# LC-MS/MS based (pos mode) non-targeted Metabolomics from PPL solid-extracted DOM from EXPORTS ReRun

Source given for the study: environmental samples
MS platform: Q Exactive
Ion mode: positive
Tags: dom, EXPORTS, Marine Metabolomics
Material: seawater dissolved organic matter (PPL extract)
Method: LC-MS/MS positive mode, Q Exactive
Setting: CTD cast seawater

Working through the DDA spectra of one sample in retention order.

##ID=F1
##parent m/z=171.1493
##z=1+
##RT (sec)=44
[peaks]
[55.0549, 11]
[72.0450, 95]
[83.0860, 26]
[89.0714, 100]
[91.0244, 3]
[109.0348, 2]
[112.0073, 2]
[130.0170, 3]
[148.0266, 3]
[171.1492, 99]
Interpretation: C9H19N2O+; most likely C9H18N2O as [M+H]+. No structure assigned. Estimated probability 0.90.
Candidates for C9H18N2O [M+H]+, with the chance of each: 14% 3-Cyclohexyl-1,1-dimethylurea, CN(C)C(=O)NC1CCCCC1; 86% other
Peak formulas, by exact mass: 171.1492 = C9H19N2O+ precursor; 89.0714 = C3H9N2O+ loss of C6H10; 83.0860 = C6H11+ loss of C3H8N2O; 72.0450 = C3H6NO+ loss of C6H13N; 55.0549 = C4H7+ loss of C5H12N2O

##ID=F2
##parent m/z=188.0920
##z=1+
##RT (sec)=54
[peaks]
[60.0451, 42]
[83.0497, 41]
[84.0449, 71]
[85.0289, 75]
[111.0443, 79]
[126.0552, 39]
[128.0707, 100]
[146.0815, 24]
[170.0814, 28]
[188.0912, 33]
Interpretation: Ion formula C8H14NO4+; adduct and structure open. Class: Organooxygen compounds. Estimated probability 1.00.
Peak formulas, by exact mass: 188.0912 = C8H14NO4+ precursor; 170.0814 = C8H12NO3+ loss of H2O; 146.0815 = C6H12NO3+ loss of C2H2O; 128.0707 = C6H10NO2+ loss of C2H4O2; 126.0552 = C6H8NO2+ loss of C2H6O2; 111.0443 = C6H7O2+ loss of C2H7NO2; 85.0289 = C4H5O2+ loss of C4H9NO2; 84.0449 = C4H6NO+ loss of C4H8O3; 83.0497 = C5H7O+ loss of C3H7NO3; 60.0451 = C2H6NO+ loss of C6H8O3

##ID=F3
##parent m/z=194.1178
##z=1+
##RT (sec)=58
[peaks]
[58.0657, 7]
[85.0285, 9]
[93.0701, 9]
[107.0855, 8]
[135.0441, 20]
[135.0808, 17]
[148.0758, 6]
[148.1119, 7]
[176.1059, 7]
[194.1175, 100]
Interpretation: Ion formula C11H16NO2+; adduct and structure open. Estimated probability 0.97.
Peak formulas, by exact mass: 194.1175 = C11H16NO2+ precursor; 148.1119 = C10H14N+ loss of CH2O2; 148.0758 = C9H10NO+ loss of C2H6O; 135.0808 = C9H11O+ loss of C2H5NO; 135.0441 = C8H7O2+ loss of C3H9N; 107.0855 = C8H11+ loss of C3H5NO2; 93.0701 = C7H9+ loss of C4H7NO2; 85.0285 = C4H5O2+ loss of C7H11N; 58.0657 = C3H8N+ loss of C8H8O2

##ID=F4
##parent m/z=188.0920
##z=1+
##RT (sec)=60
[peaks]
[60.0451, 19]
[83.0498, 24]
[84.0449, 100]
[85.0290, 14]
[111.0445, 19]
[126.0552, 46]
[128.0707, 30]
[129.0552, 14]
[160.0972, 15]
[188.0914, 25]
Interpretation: Ion formula C8H14NO4+; adduct and structure open. Class: Organooxygen compounds. Estimated probability 1.00.
Peak formulas, by exact mass: 188.0914 = C8H14NO4+ precursor; 160.0972 = C7H14NO3+ loss of CO; 129.0552 = C6H9O3+ loss of C2H5NO; 128.0707 = C6H10NO2+ loss of C2H4O2; 126.0552 = C6H8NO2+ loss of C2H6O2; 111.0445 = C6H7O2+ loss of C2H7NO2; 85.0290 = C4H5O2+ loss of C4H9NO2; 84.0449 = C4H6NO+ loss of C4H8O3; 83.0498 = C5H7O+ loss of C3H7NO3; 60.0451 = C2H6NO+ loss of C6H8O3

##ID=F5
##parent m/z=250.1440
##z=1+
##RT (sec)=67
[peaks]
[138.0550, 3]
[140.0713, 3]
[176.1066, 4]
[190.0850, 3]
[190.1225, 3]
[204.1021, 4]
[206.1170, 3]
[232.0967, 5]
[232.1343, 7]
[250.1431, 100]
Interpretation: Ion formula C14H20NO3+; adduct and structure open. Estimated probability 0.97.
Peak formulas, by exact mass: 250.1431 = C14H20NO3+ precursor; 232.1343 = C14H18NO2+ loss of H2O; 204.1021 = C12H14NO2+ loss of C2H6O; 190.1225 = C12H16NO+ loss of C2H4O2; 176.1066 = C11H14NO+ loss of C3H6O2; 140.0713 = C7H10NO2+ loss of C7H10O; 138.0550 = C7H8NO2+ loss of C7H12O

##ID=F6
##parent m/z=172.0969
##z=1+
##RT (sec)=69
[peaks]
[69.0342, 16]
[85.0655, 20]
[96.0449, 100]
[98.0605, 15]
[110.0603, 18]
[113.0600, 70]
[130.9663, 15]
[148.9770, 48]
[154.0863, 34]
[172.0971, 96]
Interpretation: Ion formula C8H14NO3+; adduct and structure open. Estimated probability 0.99.
Peak formulas, by exact mass: 172.0971 = C8H14NO3+ precursor; 154.0863 = C8H12NO2+ loss of H2O; 113.0600 = C6H9O2+ loss of C2H5NO; 110.0603 = C6H8NO+ loss of C2H6O2; 98.0605 = C5H8NO+ loss of C3H6O2; 96.0449 = C5H6NO+ loss of C3H8O2; 85.0655 = C5H9O+ loss of C3H5NO2; 69.0342 = C4H5O+ loss of C4H9NO2

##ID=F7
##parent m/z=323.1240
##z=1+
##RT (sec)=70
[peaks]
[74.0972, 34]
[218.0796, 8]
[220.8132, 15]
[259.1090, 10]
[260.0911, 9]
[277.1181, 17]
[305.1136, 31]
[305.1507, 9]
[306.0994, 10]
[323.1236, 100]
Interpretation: Ion formula C15H19N2O6+; adduct and structure open. Estimated probability 0.96.
Peak formulas, by exact mass: 323.1236 = C15H19N2O6+ precursor; 305.1136 = C15H17N2O5+ loss of H2O; 259.1090 = C14H15N2O3+ loss of CH2O2 + H2O; 74.0972 = C4H12N+

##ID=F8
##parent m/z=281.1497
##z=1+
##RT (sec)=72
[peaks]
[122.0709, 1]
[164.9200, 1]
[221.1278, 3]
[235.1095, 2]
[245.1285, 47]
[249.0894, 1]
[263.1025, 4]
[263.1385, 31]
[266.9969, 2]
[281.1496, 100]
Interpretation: Ion formula C14H21N2O4+; adduct and structure open. Estimated probability 0.99.
Candidates for C14H20N2O4 [M+H]+, with the chance of each: 16% NCCCC(NC(Cc1ccccc1)C(=O)O)C(=O)O; 9% 2,5-bis(propylamino)terephthalic acid, CCCNc1cc(C(=O)O)c(NCCC)cc1C(=O)O; 75% other
Peak formulas, by exact mass: 281.1496 = C14H21N2O4+ precursor; 245.1285 = C14H17N2O2+ loss of 2 H2O

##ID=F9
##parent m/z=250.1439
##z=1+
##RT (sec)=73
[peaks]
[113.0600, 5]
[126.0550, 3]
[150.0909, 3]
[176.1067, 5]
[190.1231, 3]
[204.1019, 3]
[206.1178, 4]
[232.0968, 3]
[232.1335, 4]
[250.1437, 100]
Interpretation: Ion formula C14H20NO3+; adduct and structure open. Estimated probability 0.98.
Peak formulas, by exact mass: 250.1437 = C14H20NO3+ precursor; 232.1335 = C14H18NO2+ loss of H2O; 206.1178 = C12H16NO2+ loss of C2H4O; 204.1019 = C12H14NO2+ loss of C2H6O; 190.1231 = C12H16NO+ loss of C2H4O2; 176.1067 = C11H14NO+ loss of C3H6O2; 150.0909 = C9H12NO+ loss of C5H8O2; 126.0550 = C6H8NO2+ loss of C8H12O; 113.0600 = C6H9O2+ loss of C8H11NO

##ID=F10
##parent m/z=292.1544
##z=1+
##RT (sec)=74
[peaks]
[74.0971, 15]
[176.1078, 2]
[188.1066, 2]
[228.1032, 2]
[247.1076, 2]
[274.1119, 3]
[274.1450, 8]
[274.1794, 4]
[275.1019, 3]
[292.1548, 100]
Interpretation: Ion formula C16H22NO4+; adduct and structure open. Estimated probability 0.97.
Candidates for C16H21NO4 [M+H]+, with the chance of each: 20% CCCCN1C(=O)CC(C(=O)O)C1c1ccc(OC)cc1; 5% CCN(CC)C(=O)c1cc(C)c2c(c1O)C(=O)OC(C)C2; 75% other
Peak formulas, by exact mass: 292.1548 = C16H22NO4+ precursor; 274.1450 = C16H20NO3+ loss of H2O; 228.1032 = C14H14NO2+ loss of C2H8O2; 188.1066 = C12H14NO+ loss of C4H8O3; 176.1078 = C11H14NO+ loss of C5H8O3; 74.0971 = C4H12N+

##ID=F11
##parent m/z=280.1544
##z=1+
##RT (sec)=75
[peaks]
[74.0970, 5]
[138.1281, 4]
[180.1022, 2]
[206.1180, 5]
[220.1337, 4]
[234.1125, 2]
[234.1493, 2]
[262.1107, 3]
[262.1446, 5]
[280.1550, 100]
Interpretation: Ion formula C15H22NO4+; adduct and structure open. Estimated probability 0.99.
Peak formulas, by exact mass: 280.1550 = C15H22NO4+ precursor; 262.1446 = C15H20NO3+ loss of H2O; 234.1493 = C14H20NO2+ loss of CH2O2; 234.1125 = C13H16NO3+ loss of C2H6O; 220.1337 = C13H18NO2+ loss of C2H4O2; 206.1180 = C12H16NO2+ loss of C3H6O2; 180.1022 = C10H14NO2+ loss of C5H8O2; 138.1281 = C9H16N+ loss of C6H6O4; 74.0970 = C4H12N+

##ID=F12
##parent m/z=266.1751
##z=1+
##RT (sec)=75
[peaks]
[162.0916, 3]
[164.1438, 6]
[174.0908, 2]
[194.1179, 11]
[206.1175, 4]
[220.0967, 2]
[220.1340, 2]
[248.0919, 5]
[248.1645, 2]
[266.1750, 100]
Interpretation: Ion formula C15H24NO3+; adduct and structure open. Estimated probability 0.99.
Peak formulas, by exact mass: 266.1750 = C15H24NO3+ precursor; 248.1645 = C15H22NO2+ loss of H2O; 220.1340 = C13H18NO2+ loss of C2H6O; 206.1175 = C12H16NO2+ loss of C3H8O; 194.1179 = C11H16NO2+ loss of C4H8O; 164.1438 = C11H18N+ loss of C4H6O3; 162.0916 = C10H12NO+ loss of C5H12O2
